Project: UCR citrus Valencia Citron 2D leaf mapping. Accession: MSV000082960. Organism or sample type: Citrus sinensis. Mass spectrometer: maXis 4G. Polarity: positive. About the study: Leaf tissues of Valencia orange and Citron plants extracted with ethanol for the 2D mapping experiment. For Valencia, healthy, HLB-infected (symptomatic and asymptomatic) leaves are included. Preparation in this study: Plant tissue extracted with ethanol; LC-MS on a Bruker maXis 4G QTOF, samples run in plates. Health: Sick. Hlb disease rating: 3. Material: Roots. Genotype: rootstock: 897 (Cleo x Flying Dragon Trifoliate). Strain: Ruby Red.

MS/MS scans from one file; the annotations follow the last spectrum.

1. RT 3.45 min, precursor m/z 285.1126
• 113.0586 [77] C6H9O2+
• 129.0715 [81]
• 147.0450 [123] C9H7O2+
• 155.0602 [87]
• 163.0726 [74]
• 175.0116 [94]
• 175.0380 [1000] C10H7O3+
• 176.0434 [77]
• 177.0526 [81]
• 184.0513 [90]
• 190.0222 [94]
• 191.0362 [84]
• 214.9463 [87]
• 222.0647 [94]
• 229.0881 [74]
• 237.0703 [97]
• 241.0836 [187] C15H13O3+ loss of C2H4O
• 242.0907 [74]
• 242.8853 [77]
• 243.1054 [358]
• 244.1218 [132]
• 265.0794 [100]
• 267.1028 [536] C17H15O3+ loss of H2O
• 268.1047 [181]
• 269.9365 [81]
• 283.0793 [74]
• 283.2784 [87]
• 285.1114 [562] C17H17O4+ (precursor)
2. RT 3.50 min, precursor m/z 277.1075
• 161.0605 [17]
• 171.0831 [30]
• 173.0328 [17]
• 182.0192 [15]
• 199.0698 [40]
• 201.0533 [84] C12H9O3+ loss of C3H8O2
• 203.0333 [49] C11H7O4+ loss of C4H10O
• 204.0363 [19]
• 213.0548 [94] C13H9O3+ loss of C2H8O2
• 214.0575 [27]
• 216.0730 [29]
• 219.0166 [16]
• 219.0663 [37]
• 227.0701 [135] C14H11O3+ loss of CH6O2
• 228.0719 [51]
• 229.0499 [462] C13H9O4+ loss of C2H8O
• 229.0854 [34]
• 230.0578 [41]
• 235.0779 [18]
• 236.1032 [16]
• 241.0931 [32]
• 243.0630 [49] C14H11O4+ loss of CH6O
• 244.0756 [30]
• 259.0959 [1000] C15H15O4+ loss of H2O
• 260.1018 [136]
• 261.1006 [37]
• 271.0184 [21]
• 277.1062 [428] C15H17O5+ (precursor)
3. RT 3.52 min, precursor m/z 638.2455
• 109.0336 [74]
• 137.0576 [151]
• 201.0523 [274]
• 213.0356 [84]
• 213.0584 [96] C6H13O8+
• 235.0814 [74] C9H15O7+
• 245.0591 [76] C17H9O2+
• 254.0566 [78]
• 255.0827 [70]
• 264.0830 [76]
• 273.0552 [88]
• 305.0461 [80]
• 305.0839 [417]
• 307.0970 [196] C19H15O4+
• 326.1103 [76] C11H20NO10+
• 337.1083 [1000] C20H17O5+
• 338.1104 [141]
• 355.1176 [894] C20H19O6+
• 356.1206 [207]
• 444.9705 [72]
• 464.5634 [100]
• 469.1546 [119] C18H29O14+
• 487.1532 [78]
• 499.1525 [72]
• 517.1708 [278] C26H29O11+
• 518.1578 [76]
• 539.1383 [80] C24H27O14+ loss of C6H13N
• 557.1591 [413]
4. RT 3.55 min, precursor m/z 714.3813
• 136.0749 [29] C8H10NO+
• 169.1338 [220] C9H17N2O+
• 170.1385 [32]
• 197.1285 [148] C10H17N2O2+
• 198.1323 [17]
• 221.0900 [43]
• 235.1485 [22] C18H19+
• 238.1161 [26]
• 294.1832 [33]
• 360.1871 [59] C14H26N5O6+
• 361.1934 [27]
• 375.1693 [25]
• 393.2457 [18]
• 401.1866 [20] C25H25N2O3+
• 417.2132 [31]
• 473.2487 [25]
• 490.2663 [22]
• 500.2526 [33] C25H34N5O6+
• 501.2592 [18]
• 518.2593 [93]
• 519.2617 [52]
• 572.2949 [25] C30H42N3O8+
• 597.3005 [35]
• 615.3114 [48] C30H43N6O8+ loss of C5H9NO
• 686.3890 [56] C34H52N7O8+ loss of CO
• 696.3759 [85] C35H50N7O8+ loss of H2O
• 697.3836 [29]
• 714.3829 [1000] C35H52N7O9+ (precursor)
5. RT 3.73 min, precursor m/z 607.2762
• 133.1052 [89]
• 157.1003 [122] C12H13+
• 171.1176 [111] C13H15+
• 183.1180 [131] C14H15+
• 293.1884 [140] C21H25O+
• 339.1935 [122] C22H27O3+
• 345.1877 [161] C17H29O7+
• 355.1913 [205] C22H27O4+
• 359.1975 [116]
• 377.2151 [142] C18H33O8+
• 381.2061 [166] C24H29O4+
• 405.2071 [113]
• 423.2201 [221]
• 424.2199 [137]
• 427.2062 [104]
• 433.2018 [208]
• 441.2248 [352] C26H33O6+
• 451.2097 [645]
• 452.2067 [105]
• 459.2411 [134]
• 469.2206 [1000] C27H33O7+
• 470.2205 [250]
• 487.2329 [911] C27H35O8+
• 488.2331 [319]
• 505.2390 [95] C27H37O9+
• 529.2374 [196]
• 547.2539 [520] C29H39O10+ loss of C2H4O2
• 548.2538 [149]
6. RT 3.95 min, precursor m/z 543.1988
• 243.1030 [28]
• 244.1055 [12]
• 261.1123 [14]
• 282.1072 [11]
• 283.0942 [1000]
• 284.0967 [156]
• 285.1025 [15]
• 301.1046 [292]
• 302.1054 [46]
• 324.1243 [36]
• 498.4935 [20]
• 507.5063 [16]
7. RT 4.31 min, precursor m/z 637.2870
• 147.1138 [34]
• 161.0590 [46] C10H9O2+
• 161.1315 [33]
• 163.1485 [23]
• 211.1102 [30]
• 215.1040 [27]
• 229.1581 [23]
• 243.1358 [41] C16H19O2+
• 248.1340 [23]
• 293.1164 [25]
• 309.1920 [36]
• 325.2203 [23]
• 335.1650 [28]
• 353.1562 [27]
• 369.2025 [44] C23H29O4+
• 371.1833 [85] C22H27O5+
• 393.2094 [29]
• 395.2301 [27]
• 397.1983 [45] C24H29O5+
• 415.2093 [437] C24H31O6+
• 416.2122 [92]
• 439.2097 [50] C26H31O6+
• 457.2234 [65] C26H33O7+
• 458.2108 [25]
• 475.2325 [1000] C26H35O8+
• 476.2351 [314]
• 477.2375 [60]
• 637.2846 [50] C32H45O13+ (precursor)
8. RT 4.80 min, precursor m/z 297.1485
• 109.1019 [35]
• 119.0481 [62] C8H7O+
• 121.0943 [31]
• 123.1172 [97] C9H15+
• 124.1205 [55]
• 131.0424 [29]
• 135.1164 [33]
• 147.0439 [193] C9H7O2+
• 175.0380 [1000] C10H7O3+
• 176.0440 [52]
• 186.9169 [27]
• 189.0310 [26]
• 189.0537 [49] C11H9O3+
• 202.0215 [35]
• 203.0728 [34]
• 204.0742 [25]
• 207.0993 [33]
• 213.0496 [41]
• 217.0888 [46]
• 219.0445 [26]
• 232.9292 [25]
• 235.0510 [28]
• 241.0831 [40]
• 251.1876 [25]
• 255.1002 [71] C16H15O3+ loss of C3H6
• 284.0683 [25]
• 295.2253 [26]
• 297.1476 [501] C19H21O3+ (precursor)
9. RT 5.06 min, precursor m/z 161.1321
• 81.0713 [179] C6H9+ loss of C6H8
• 91.0472 [82]
• 93.0704 [179] C7H9+ loss of C5H8
• 105.0690 [158] C8H9+ loss of C4H8
• 107.0850 [48] C8H11+ loss of C4H6
• 120.0889 [85]
• 131.9782 [55]
• 133.1017 [303] C10H13+ loss of C2H4
• 139.0194 [85]
• 143.1073 [48]
• 156.0245 [85]
• 159.0654 [88]
• 161.1323 [1000] C12H17+ (precursor)
10. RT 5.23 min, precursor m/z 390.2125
• 101.0603 [65] C5H9O2+
• 111.0477 [62]
• 112.0511 [25]
• 121.1020 [21]
• 123.0804 [32]
• 129.0541 [49] C6H9O3+
• 139.0754 [23]
• 142.0782 [21]
• 187.0956 [440] C9H15O4+
• 187.1761 [34]
• 188.1011 [141]
• 199.0452 [33]
• 227.1254 [60]
• 245.1381 [121] C12H21O5+
• 246.1378 [41]
• 253.1491 [25]
• 258.9031 [37]
• 276.9142 [24]
• 282.9373 [23]
• 310.9513 [26]
• 318.8980 [24]
• 330.9352 [26]
• 373.1172 [23]
• 373.1853 [1000] C18H29O8+ loss of NH3
• 373.7413 [23]
• 374.1937 [153]
• 375.2161 [37]
• 376.6858 [27]
11. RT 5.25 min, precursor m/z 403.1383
• 118.9920 [73]
• 132.0889 [73]
• 149.0527 [125]
• 193.0053 [109]
• 211.0216 [66] C9H7O6+
• 211.0700 [46]
• 235.0610 [56] C12H11O5+
• 271.0555 [66]
• 300.9171 [79]
• 303.9727 [36]
• 313.0698 [79] C17H13O6+ loss of C4H10O2
• 317.0628 [79] C16H13O7+ loss of C5H10O
• 327.0460 [46]
• 328.0580 [83]
• 342.8414 [40]
• 343.0584 [119]
• 355.0815 [188] C19H15O7+ loss of C2H8O
• 356.9944 [109]
• 357.0818 [139]
• 358.1022 [73]
• 359.1462 [36] C20H23O6+ loss of CO2
• 359.1867 [69]
• 373.0929 [779] C19H17O8+ loss of C2H6
• 373.7294 [40]
• 374.1022 [330]
• 388.1155 [198]
• 403.1385 [1000] C21H23O8+ (precursor)
12. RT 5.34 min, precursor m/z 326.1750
• 98.9762 [36]
• 101.0696 [33]
• 105.0326 [1000] C7H5O+
• 105.0709 [33]
• 106.0354 [105]
• 107.0365 [40]
• 121.0642 [60] C8H9O+
• 131.0849 [51] C10H11+
• 137.0588 [57] C8H9O2+
• 145.0619 [50]
• 154.1323 [37]
• 162.0702 [45]
• 171.0802 [33]
• 172.0880 [39]
• 187.1111 [351] C13H15O+
• 187.1709 [37]
• 188.1133 [84]
• 205.1250 [387]
• 246.1046 [33]
• 266.1130 [37]
• 268.1402 [35]
• 271.1737 [41]
• 291.0815 [33]
• 291.1382 [93] C20H19O2+ loss of H2O + NH3
• 292.9466 [42]
• 308.1635 [634] C20H22NO2+ loss of H2O
• 309.1697 [238]
• 326.1766 [294] C20H24NO3+ (precursor)
13. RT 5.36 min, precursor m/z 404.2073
• 87.0442 [25]
• 93.0718 [40]
• 105.0463 [24]
• 105.0697 [1000] C8H9+
• 106.0719 [77]
• 111.0427 [78] C6H7O2+
• 119.0473 [58]
• 121.0647 [439] C8H9O+
• 122.0683 [26]
• 129.0560 [178] C6H9O3+
• 143.0880 [22]
• 147.0665 [180] C6H11O4+
• 185.9394 [24]
• 213.0525 [70] C13H9O3+
• 249.1082 [26]
• 266.2459 [24]
• 267.1225 [288] C14H19O5+
• 268.1266 [61]
• 275.0656 [34]
• 277.0889 [22]
• 281.1024 [29]
• 300.0896 [22]
• 301.0995 [30]
• 310.1017 [22]
• 371.1278 [24]
• 387.1805 [637] C22H27O6+ loss of NH3
• 388.1867 [108]
• 404.2056 [34] C22H30NO6+ (precursor)
14. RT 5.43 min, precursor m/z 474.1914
• 155.0843 [12]
• 163.0761 [17]
• 175.0372 [59] C10H7O3+
• 176.0434 [21]
• 187.0414 [14]
• 201.0927 [18]
• 213.0526 [35]
• 214.0630 [22]
• 220.0857 [12]
• 229.0857 [1000] C14H13O3+
• 229.1204 [20]
• 230.0895 [114]
• 231.0729 [12]
• 251.0677 [105] C16H11O3+
• 267.0644 [18]
• 267.1141 [12]
• 269.0746 [22]
• 275.0769 [15]
• 281.1202 [17]
• 285.0971 [13]
• 285.1129 [12]
• 303.0534 [25]
• 371.1031 [50] C27H15O2+
• 371.1826 [14]
• 372.1010 [12]
• 380.1113 [36]
• 415.2113 [24]
• 455.1500 [43]
15. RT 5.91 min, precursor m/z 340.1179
• 264.0674 [16] C16H10NO3+ loss of C3H8O2
• 272.0544 [7] C14H10NO5+ loss of C5H8
• 282.0756 [7] C16H12NO4+ loss of C3H6O
• 284.0547 [39] C15H10NO5+ loss of C4H8
• 285.0629 [5]
• 296.0890 [12] C17H14NO4+ loss of C2H4O
• 307.0795 [5]
• 308.0909 [26] C18H14NO4+ loss of CH4O
• 310.0715 [157] C17H12NO5+ loss of C2H6
• 311.0724 [29]
• 322.1076 [7] C19H16NO4+ loss of H2O
• 325.0941 [35]
• 326.0960 [9]
• 338.1047 [24]
• 340.1179 [1000] C19H18NO5+ (precursor)
16. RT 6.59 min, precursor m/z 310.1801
• 84.9591 [31]
• 105.0335 [395] C7H5O+
• 106.0420 [35]
• 121.0654 [558] C8H9O+
• 121.0989 [40]
• 122.0643 [62]
• 133.0981 [46]
• 137.0591 [38]
• 143.0821 [35]
• 189.1285 [166] C13H17O+
• 192.8921 [31]
• 196.8976 [51]
• 199.1512 [40]
• 222.9066 [38]
• 241.9173 [49]
• 242.0250 [31]
• 242.1172 [1000] C15H16NO2+ loss of C5H8
• 243.1180 [66]
• 244.1021 [33]
• 251.2004 [33]
• 261.1441 [55]
• 261.9991 [44]
• 267.0612 [31]
• 267.1971 [31]
• 269.0772 [51]
• 273.1736 [35]
• 291.1919 [36]
• 310.1802 [319] C20H24NO2+ (precursor)
17. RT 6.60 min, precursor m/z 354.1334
• 121.0602 [11]
• 242.0437 [25] C13H8NO4+
• 242.1076 [11]
• 252.0671 [18] C15H10NO3+
• 265.0717 [10]
• 278.0864 [12]
• 284.0554 [124] C15H10NO5+ loss of C5H10
• 285.0601 [21]
• 296.0588 [17]
• 296.0855 [14]
• 297.0656 [37]
• 298.0709 [79] C16H12NO5+ loss of C4H8
• 306.0782 [37] C18H12NO4+ loss of C2H8O
• 309.0664 [20]
• 310.0708 [16] C17H12NO5+ loss of C3H8
• 310.1817 [18]
• 311.1887 [11]
• 320.0982 [11]
• 322.0697 [12]
• 322.1086 [40] C19H16NO4+ loss of CH4O
• 324.0871 [186] C18H14NO5+ loss of C2H6
• 325.0891 [25]
• 329.0876 [11]
• 338.1019 [31] C19H16NO5+ loss of CH4
• 339.1079 [53]
• 340.1094 [21]
• 352.1194 [11]
• 354.1338 [1000] C20H20NO5+ (precursor)
18. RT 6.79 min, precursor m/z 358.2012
• 113.0972 [23]
• 163.0756 [34]
• 203.0351 [32]
• 213.0497 [27]
• 214.0624 [18]
• 215.0719 [21]
• 229.0449 [22]
• 230.0560 [21]
• 241.0703 [19]
• 243.0998 [35]
• 257.0822 [119] C15H13O4+
• 259.0991 [35]
• 271.0634 [25]
• 271.1017 [83]
• 286.1548 [20]
• 288.9248 [29]
• 297.1155 [20]
• 298.1182 [33]
• 299.0988 [25]
• 312.0663 [19]
• 313.1449 [1000] C19H21O4+ loss of C2H7N
• 314.1497 [261]
• 315.1502 [22]
• 321.0763 [26]
• 334.8877 [20]
• 340.0995 [78]
• 341.1226 [28]
• 349.1143 [64]
19. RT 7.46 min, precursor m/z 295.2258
• 93.0690 [97] C7H9+
• 94.0737 [107]
• 95.0842 [114] C7H11+
• 99.0794 [141] C6H11O+
• 119.0605 [87]
• 119.0826 [94]
• 121.1026 [174]
• 125.0953 [107] C8H13O+
• 133.1002 [191] C10H13+
• 135.1160 [84] C10H15+
• 136.1222 [101]
• 137.1350 [87]
• 153.1278 [134] C10H17O+
• 159.0821 [104]
• 161.0181 [84]
• 161.0942 [141]
• 171.1072 [258]
• 179.1419 [279] C12H19O+
• 195.1371 [151] C12H19O2+
• 204.1127 [114]
• 235.1055 [97]
• 265.0443 [134]
• 273.0600 [121]
• 277.1821 [117]
• 277.2152 [1000] C18H29O2+ loss of H2O
• 278.2192 [205]
• 293.1436 [158]
• 295.2275 [285] C18H31O3+ (precursor)
20. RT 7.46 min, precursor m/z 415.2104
• 145.0663 [66]
• 213.0357 [62]
• 243.0659 [117] C14H11O4+
• 261.9244 [62]
• 267.0951 [68]
• 269.1130 [62]
• 271.0940 [98] C16H15O4+
• 285.1388 [75]
• 297.1151 [77]
• 299.1297 [326] C18H19O4+
• 299.1641 [85] C19H23O3+
• 300.1659 [77]
• 311.1770 [64]
• 313.1486 [117]
• 327.1592 [264] C20H23O4+ loss of C4H8O2
• 327.2041 [102]
• 333.8877 [79]
• 339.1589 [119] C21H23O4+ loss of C3H8O2
• 341.1248 [79]
• 355.1890 [363] C22H27O4+ loss of C2H4O2
• 356.1890 [147]
• 367.1826 [75]
• 369.0768 [62]
• 369.2067 [220] C23H29O4+ loss of CH2O2
• 392.0461 [64]
• 397.1974 [629] C24H29O5+ loss of H2O
• 398.2067 [258]
• 415.2108 [1000] C24H31O6+ (precursor)

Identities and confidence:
1 (285.1126): Ion formula C17H17O4+; adduct and structure open. Estimated probability 0.97.
2 (277.1075): C15H17O5+; most likely C15H16O5 as [M+H]+. No structure assigned. Likely class: Coumarins and derivatives. Estimated probability 0.97.
3 (638.2455): Ion formula C30H40NO14+; adduct and structure open. Likely class: 2-arylbenzofuran flavonoids. Estimated probability 1.00.
4 (714.3813): C35H52N7O9+; most likely C35H51N7O9 as [M+H]+. No structure assigned. Likely class: Carboxylic acids and derivatives. Estimated probability 0.97.
Possible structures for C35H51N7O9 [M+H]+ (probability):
CC(C)C1NC(=O)C2CCCN2C(=O)C(C(C)C)NC(=O)C2CCCN2C(=O)C(C(C)O)NC(=O)CNC(=O)C(Cc2ccc(O)cc2)NC1=O (in silico): 21%
not listed: 79%
5 (607.2762): C31H43O12+; most likely C31H42O12 as [M+H]+. No structure assigned. Estimated probability 0.94.
6 (543.1988): Ion formula C30H32NaO8+; adduct and structure open. Estimated probability 0.94.
7 (637.2870): C32H45O13+; most likely C32H44O13 as [M+H]+. No structure assigned.
8 (297.1485): Ion formula C19H21O3+; adduct and structure open.
9 (161.1321): Ion formula C12H17+; adduct and structure open.
10 (390.2125): C18H32NO8+; most likely C18H28O8 as [M+NH4]+. No structure assigned.
Possible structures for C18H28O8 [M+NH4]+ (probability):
O=C1CCCCC(=O)OCCCOC(=O)CCCCC(=O)OCCCO1 (in silico): 9%
CC1COC(=O)CCCCC(=O)OC(C)COC(=O)CCCCC(=O)O1 (in silico): 5%
CC1COC(=O)CCCCC(=O)OCC(C)OC(=O)CCCCC(=O)O1 (in silico): 3%
not listed: 83%
11 (403.1383): C21H23O8+; most likely C21H22O8 as [M+H]+. No structure assigned. Likely class: Flavonoids. Estimated probability 0.91.
Possible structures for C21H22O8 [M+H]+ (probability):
COc1ccc(OC)c(-c2cc(=O)c3c(OC)c(OC)c(OC)c(OC)c3o2)c1: 7%
Hexamethylquercetagetin, COc1ccc(-c2oc3cc(OC)c(OC)c(OC)c3c(=O)c2OC)cc1OC: 3%
not listed: 90%
12 (326.1750): C20H24NO3+; most likely C20H23NO3 as [M+H]+. No structure assigned.
13 (404.2073): C22H30NO6+; most likely C22H26O6 as [M+NH4]+. No structure assigned.
Possible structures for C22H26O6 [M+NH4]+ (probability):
Cc1ccc(C2OC3COC(c4ccc(C)cc4)OC3C(C(O)CO)O2)cc1: 47%
Cc1cccc(C2OC3COC(c4cccc(C)c4)OC3C(C(O)CO)O2)c1: 6%
Cc1ccccc1C1OC2COC(c3ccccc3C)OC2C(C(O)CO)O1: 5%
Cc1ccc(C2OCC(C3OC(c4ccc(C)cc4)OC3C(O)CO)O2)cc1: 4%
not listed: 38%
14 (474.1914): Ion formula C28H28NO6+; adduct and structure open. This ion alone may not settle the call.
15 (340.1179): C19H18NO5+; most likely C19H17NO5 as [M+H]+. No structure assigned. Likely class: Quinolines and derivatives. Estimated probability 1.00.
Possible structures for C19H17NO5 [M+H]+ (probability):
COc1c(O)ccc2c(=O)c3c(O)cc4c(c3[nH]c12)C=CC(C)(C)O4: 20%
Citracridone III, Cn1c2c(O)c(O)ccc2c(=O)c2c(O)cc3c(c21)C=CC(C)(C)O3: 5%
not listed: 75%
16 (310.1801): Ion formula C20H24NO2+; adduct and structure open. Likely class: Benzene and substituted derivatives. Estimated probability 1.00.
17 (354.1334): Ion formula C20H20NO5+; adduct and structure open. Estimated probability 1.00.
18 (358.2012): Ion formula C21H28NO4+; adduct and structure open. Estimated probability 0.96.
19 (295.2258): Ion formula C18H31O3+; adduct and structure open.
20 (415.2104): Ion formula C24H31O6+; adduct and structure open. Estimated probability 0.97.
